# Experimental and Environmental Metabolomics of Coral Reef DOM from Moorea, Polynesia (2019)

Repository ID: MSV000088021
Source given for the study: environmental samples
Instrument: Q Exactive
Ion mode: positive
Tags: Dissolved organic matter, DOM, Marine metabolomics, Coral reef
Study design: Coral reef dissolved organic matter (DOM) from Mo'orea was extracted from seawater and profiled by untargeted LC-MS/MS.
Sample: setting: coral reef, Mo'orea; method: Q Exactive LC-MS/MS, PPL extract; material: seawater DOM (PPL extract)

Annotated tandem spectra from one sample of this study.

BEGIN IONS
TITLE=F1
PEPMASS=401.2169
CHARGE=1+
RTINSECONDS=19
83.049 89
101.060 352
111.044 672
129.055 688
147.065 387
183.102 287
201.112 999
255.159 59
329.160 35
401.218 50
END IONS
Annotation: The ion is C20H33O8+. Class: Carboxylic acids and derivatives.
Peak formulas, by exact mass: m/z 401.218 C20H33O8+ precursor; m/z 255.159 C14H23O4+; m/z 201.112 C10H17O4+; m/z 183.102 C10H15O3+; m/z 147.065 C6H11O4+; m/z 129.055 C6H9O3+; m/z 111.044 C6H7O2+; m/z 101.060 C5H9O2+; m/z 83.049 C5H7O+

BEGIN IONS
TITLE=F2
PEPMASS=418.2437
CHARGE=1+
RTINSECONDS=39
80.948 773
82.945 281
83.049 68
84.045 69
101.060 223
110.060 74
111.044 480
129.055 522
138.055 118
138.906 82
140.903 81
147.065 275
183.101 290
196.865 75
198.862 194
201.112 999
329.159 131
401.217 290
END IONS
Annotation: The ion is C20H36NO8+.
Peak formulas, by exact mass: m/z 401.217 C20H33O8+ loss of NH3; m/z 329.159 C16H25O7+ loss of C4H11NO; m/z 201.112 C10H17O4+; m/z 183.101 C10H15O3+; m/z 147.065 C6H11O4+; m/z 129.055 C6H9O3+; m/z 111.044 C6H7O2+; m/z 101.060 C5H9O2+; m/z 83.049 C5H7O+

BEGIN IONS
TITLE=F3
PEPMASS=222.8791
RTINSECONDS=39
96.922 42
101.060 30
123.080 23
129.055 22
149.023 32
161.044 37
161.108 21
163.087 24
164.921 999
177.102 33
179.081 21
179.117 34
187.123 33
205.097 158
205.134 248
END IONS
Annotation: No confident match or formula.

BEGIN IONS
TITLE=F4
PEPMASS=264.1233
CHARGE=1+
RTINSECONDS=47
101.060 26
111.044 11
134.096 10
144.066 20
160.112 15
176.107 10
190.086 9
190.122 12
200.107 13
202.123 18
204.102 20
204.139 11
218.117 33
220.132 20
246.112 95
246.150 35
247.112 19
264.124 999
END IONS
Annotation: The ion is C14H18NO4+.
Peak formulas, by exact mass: m/z 264.124 C14H18NO4+ precursor; m/z 246.112 C14H16NO3+ loss of H2O; m/z 218.117 C13H16NO2+ loss of CH2O2; m/z 204.102 C12H14NO2+ loss of C2H4O2; m/z 202.123 C13H16NO+ loss of CH2O3; m/z 200.107 C13H14NO+ loss of CH2O2 + H2O; m/z 190.122 C12H16NO+ loss of C2H2O3; m/z 190.086 C11H12NO2+ loss of C3H6O2; m/z 176.107 C11H14NO+ loss of C3H4O3; m/z 160.112 C11H14N+; m/z 144.066 C6H10NO3+; m/z 134.096 C9H12N+; m/z 111.044 C6H7O2+; m/z 101.060 C5H9O2+

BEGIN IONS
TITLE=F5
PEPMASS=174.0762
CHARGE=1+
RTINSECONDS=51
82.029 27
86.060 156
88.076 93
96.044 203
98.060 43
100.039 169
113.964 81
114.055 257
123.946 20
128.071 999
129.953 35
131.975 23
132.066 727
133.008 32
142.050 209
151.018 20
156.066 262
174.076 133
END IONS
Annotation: C7H12NO4+; most likely C7H11NO4 as [M+H]+. No structure assigned. Class: Carboxylic acids and derivatives.
Peak formulas, by exact mass: m/z 174.076 C7H12NO4+ precursor; m/z 156.066 C7H10NO3+ loss of H2O; m/z 142.050 C6H8NO3+ loss of CH4O; m/z 132.066 C5H10NO3+ loss of C2H2O; m/z 128.071 C6H10NO2+ loss of CH2O2; m/z 114.055 C5H8NO2+ loss of C2H4O2; m/z 100.039 C4H6NO2+ loss of C3H6O2; m/z 98.060 C5H8NO+ loss of C2H4O3; m/z 96.044 C5H6NO+ loss of C2H6O3; m/z 88.076 C4H10NO+ loss of C3H2O3; m/z 86.060 C4H8NO+ loss of C3H4O3
